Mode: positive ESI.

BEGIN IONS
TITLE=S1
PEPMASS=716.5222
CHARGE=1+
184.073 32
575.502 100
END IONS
Peaks explained: 575.502 C37H67O4+, 184.073 C5H15NO4P+. Composition C39H75NO8P+; not identified further. Class: Glycerophospholipids. Retention 6.5 min.

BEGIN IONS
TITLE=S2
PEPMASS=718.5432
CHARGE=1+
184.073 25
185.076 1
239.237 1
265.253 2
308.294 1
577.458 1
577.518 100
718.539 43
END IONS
Fragments: 577.518 C37H69O4+, 184.073 C5H15NO4P+. Composition C39H77NO8P+; not identified further. Class: Glycerophospholipids. Retention 6.9 min.

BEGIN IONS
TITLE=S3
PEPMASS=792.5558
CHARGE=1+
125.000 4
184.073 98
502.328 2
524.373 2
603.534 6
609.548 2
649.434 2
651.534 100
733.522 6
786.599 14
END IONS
Fragments: 603.534 C39H71O4+, 184.073 C5H15NO4P+. Composition C45H79NO8P+; not identified further. Class: Glycerophospholipids. Retention 6.9 min.

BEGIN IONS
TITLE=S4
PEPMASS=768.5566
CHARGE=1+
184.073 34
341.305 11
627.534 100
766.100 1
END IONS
Main product ions: 627.534 C41H71O4+, 184.073 C5H15NO4P+. Composition C43H79NO8P+; not identified further. Class: Glycerophospholipids. Retention 7.1 min.

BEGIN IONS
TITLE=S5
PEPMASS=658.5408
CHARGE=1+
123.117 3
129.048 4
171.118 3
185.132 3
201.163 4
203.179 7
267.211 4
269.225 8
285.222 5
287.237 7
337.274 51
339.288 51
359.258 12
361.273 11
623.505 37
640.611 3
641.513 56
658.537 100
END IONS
Fragment formulas: 641.513 C41H69O5+, 339.288 C21H39O3+, 337.274 C21H37O3+. diacylglycerol; DG 38:6; C41H68O5; [M+NH4]+. Retention 7.3 min.

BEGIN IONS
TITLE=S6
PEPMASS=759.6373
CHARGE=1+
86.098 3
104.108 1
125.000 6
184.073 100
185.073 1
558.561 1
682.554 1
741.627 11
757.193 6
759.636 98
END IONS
Fragment formulas: 741.627 C43H86N2O5P+, 184.073 C5H15NO4P+, 125.000 C2H6O4P+. SM 38:1;O2, C43H87N2O6P, [M+H]+; sphingomyelin by its class-specific fragments. Retention 7.3 min.

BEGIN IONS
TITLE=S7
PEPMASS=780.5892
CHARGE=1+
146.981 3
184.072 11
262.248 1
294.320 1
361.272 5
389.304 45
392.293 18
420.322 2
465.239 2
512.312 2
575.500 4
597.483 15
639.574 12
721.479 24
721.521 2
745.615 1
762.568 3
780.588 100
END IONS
Assigned ions: 639.574 C43H75O3+, 389.304 C25H41O3+, 184.072 C5H15NO4P+. Composition C45H83NO7P+; not identified further. Class: Glycerophospholipids. Retention 7.7 min.

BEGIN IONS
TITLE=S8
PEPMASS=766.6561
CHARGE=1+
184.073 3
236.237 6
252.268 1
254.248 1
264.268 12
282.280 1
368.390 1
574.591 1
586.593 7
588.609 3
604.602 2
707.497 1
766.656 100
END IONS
Fragment formulas: 586.593 C40H76NO+, 264.268 C18H34N+. Likely formula C46H89NO8 ([M+H-H2O]+, ion C46H88NO7+). Retention 8.0 min.

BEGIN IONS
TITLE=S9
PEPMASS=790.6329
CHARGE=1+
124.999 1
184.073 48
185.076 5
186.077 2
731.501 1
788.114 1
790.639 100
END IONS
Lipid: PC 36:0 (C44H88NO8P, [M+H]+). Retention 8.0 min.

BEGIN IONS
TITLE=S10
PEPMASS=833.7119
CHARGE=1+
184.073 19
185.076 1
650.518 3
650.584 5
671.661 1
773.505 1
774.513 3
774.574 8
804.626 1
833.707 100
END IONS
Peaks explained: 650.584 C37H81NO5P+, 184.073 C5H15NO4P+. Likely formula C47H97N2O7P ([M+H]+, ion C47H98N2O7P+). Retention 8.1 min.

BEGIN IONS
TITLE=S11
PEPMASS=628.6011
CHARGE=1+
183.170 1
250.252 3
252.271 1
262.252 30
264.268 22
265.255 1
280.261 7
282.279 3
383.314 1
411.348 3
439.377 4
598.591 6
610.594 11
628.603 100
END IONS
Main product ions: 610.594 C42H76NO+, 598.591 C41H76NO+, 280.261 C18H34NO+, 264.268 C18H34N+, 262.252 C18H32N+, 250.252 C17H32N+. [M+H-H2O]+ of Cer 42:3;O2, C42H79NO3 (rule-based lipid annotation). Retention 8.2 min.

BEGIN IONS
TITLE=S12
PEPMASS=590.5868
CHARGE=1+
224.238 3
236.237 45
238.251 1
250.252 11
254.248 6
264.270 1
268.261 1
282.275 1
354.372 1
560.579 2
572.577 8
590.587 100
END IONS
Fragments: 572.577 C39H74NO+, 250.252 C17H32N+, 236.237 C16H30N+. Composition C39H76NO2+; not identified further. Class: Sphingolipids. Retention 8.3 min.

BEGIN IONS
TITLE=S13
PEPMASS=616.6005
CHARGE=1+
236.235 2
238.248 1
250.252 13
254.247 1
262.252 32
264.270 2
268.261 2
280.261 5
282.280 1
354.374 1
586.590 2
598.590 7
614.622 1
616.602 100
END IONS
Peaks explained: 598.590 C41H76NO+, 280.261 C18H34NO+, 262.252 C18H32N+, 250.252 C17H32N+. Composition C41H78NO2+; not identified further. Class: Fatty Acyls. Retention 8.3 min.

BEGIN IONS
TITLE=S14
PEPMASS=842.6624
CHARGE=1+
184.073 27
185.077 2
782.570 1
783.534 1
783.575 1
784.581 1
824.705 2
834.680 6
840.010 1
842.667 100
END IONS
Fragments are those of a phosphatidylcholine. Mass fits PC 40:2, C48H92NO8P, as [M+H]+. Retention 8.3 min.

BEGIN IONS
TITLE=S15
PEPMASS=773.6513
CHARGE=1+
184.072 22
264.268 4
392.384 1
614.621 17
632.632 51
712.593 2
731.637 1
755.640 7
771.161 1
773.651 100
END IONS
Assigned ions: 632.632 C42H82NO2+, 184.072 C5H15NO4P+. Composition C44H90N2O6P+; not identified further. Class: Organic phosphoric acids and derivatives. Retention 8.3 min.

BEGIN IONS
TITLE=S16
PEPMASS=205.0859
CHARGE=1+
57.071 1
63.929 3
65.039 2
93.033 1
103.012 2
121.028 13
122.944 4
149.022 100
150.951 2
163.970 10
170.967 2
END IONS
Peaks explained: 149.022 C8H5O3+, 121.028 C7H5O2+. Composition C12H13O3+; not identified further. Class: Benzene and substituted derivatives. Retention 8.4 min.

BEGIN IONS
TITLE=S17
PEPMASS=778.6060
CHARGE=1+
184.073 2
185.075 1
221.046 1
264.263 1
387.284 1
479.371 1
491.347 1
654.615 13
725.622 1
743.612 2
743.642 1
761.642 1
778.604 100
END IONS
Composition C44H86NNaO6P+; not identified further. Another ion of the same compound would help confirm this. Retention 8.4 min.

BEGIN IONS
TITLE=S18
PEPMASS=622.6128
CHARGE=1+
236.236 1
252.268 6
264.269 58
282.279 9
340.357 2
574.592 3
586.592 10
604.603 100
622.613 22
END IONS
Assigned ions: 604.603 C40H78NO2+, 586.592 C40H76NO+, 282.279 C18H36NO+, 264.269 C18H34N+. Lipid: Cer 18:1;O2/22:0 (C40H79NO3, [M+H]+). Retention 8.4 min.

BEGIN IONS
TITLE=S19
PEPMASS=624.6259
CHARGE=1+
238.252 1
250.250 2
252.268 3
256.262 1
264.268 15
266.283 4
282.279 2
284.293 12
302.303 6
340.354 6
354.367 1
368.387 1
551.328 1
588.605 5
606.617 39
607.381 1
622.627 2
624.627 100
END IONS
Losses: H2O (water) to 606.617, H4O2 (two waters) to 588.605. C40H81NO3, [M+H]+: Cer 40:0;O2 or an isomer (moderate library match). Only the total of carbons and double bonds is known. Class: ceramide. Retention 8.7 min.

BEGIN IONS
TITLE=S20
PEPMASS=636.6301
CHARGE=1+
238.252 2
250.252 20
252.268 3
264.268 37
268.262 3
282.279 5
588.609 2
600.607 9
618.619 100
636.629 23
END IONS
Fragments: 618.619 C41H80NO2+, 264.268 C18H34N+. ceramide; Cer 41:1;O2; C41H81NO3; [M+H]+. Retention 8.7 min.

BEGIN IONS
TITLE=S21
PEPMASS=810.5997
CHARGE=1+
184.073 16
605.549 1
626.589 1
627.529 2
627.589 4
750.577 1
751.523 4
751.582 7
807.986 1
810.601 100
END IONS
Peaks explained: 627.589 C39H79O5+, 184.073 C5H15NO4P+. Likely formula C46H84NO8P ([M+H]+, ion C46H85NO8P+). Class: Glycerophospholipids. Retention 8.8 min.

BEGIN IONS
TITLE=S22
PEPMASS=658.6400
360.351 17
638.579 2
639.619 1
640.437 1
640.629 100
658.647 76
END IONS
Unknown. Retention 9.3 min.

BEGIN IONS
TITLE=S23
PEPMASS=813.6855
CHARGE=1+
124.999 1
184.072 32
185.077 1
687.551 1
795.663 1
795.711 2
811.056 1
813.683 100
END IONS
Level 3: SM 42:2;O2 | C47H93N2O6P | [M+H]+. Retention 9.7 min.

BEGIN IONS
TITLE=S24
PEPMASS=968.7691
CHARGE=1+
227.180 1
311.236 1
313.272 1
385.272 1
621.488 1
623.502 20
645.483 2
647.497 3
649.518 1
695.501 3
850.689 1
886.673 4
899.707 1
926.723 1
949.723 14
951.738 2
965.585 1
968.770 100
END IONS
Level 3: TG 60:12 | C63H98O6 | [M+NH4]+. Retention 9.9 min.

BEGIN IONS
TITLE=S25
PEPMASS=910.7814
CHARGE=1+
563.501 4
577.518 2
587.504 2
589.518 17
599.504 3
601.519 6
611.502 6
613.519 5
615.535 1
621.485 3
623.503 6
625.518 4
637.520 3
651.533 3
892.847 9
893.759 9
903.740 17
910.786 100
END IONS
Fragments: 893.759 C58H101O6+, 623.503 C41H67O4+, 589.518 C38H69O4+. [M+NH4]+ of TG 55:6, C58H100O6 (rule-based lipid annotation). Retention 10.2 min.

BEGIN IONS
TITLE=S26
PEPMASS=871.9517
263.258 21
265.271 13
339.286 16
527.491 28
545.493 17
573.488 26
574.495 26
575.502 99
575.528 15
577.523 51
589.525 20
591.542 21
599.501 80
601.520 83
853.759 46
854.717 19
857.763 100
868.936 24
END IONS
Not annotated. Retention 10.4 min.

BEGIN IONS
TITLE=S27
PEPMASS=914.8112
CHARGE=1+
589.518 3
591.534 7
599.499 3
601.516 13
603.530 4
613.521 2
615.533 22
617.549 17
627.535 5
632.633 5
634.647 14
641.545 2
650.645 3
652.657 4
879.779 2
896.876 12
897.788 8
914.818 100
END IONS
Fragments: 634.647 C42H84NO2+, 617.549 C40H73O4+, 615.533 C40H71O4+. Composition C58H108NO6+; not identified further. Class: Glycerolipids. Retention 10.6 min.

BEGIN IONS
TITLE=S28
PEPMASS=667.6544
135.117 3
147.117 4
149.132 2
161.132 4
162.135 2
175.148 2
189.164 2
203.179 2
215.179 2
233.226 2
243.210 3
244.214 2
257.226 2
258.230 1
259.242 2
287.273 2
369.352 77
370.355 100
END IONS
No confident match or formula. Retention 10.7 min.

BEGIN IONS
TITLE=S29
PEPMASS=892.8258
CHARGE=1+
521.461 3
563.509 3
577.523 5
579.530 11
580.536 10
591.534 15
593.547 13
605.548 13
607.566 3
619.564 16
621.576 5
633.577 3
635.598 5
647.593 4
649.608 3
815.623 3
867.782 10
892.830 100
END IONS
Likely formula C56H106O6 ([M+NH4]+, ion C56H110NO6+). Class: Glycerolipids. Retention 10.9 min.

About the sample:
Organism or sample type: Homo sapiens
Preparation in this study: Serum lipid extraction.
Sample metadata: clinical group: secondary progressive multiple sclerosis; method: LC-QTOF positive mode; material: serum
Study: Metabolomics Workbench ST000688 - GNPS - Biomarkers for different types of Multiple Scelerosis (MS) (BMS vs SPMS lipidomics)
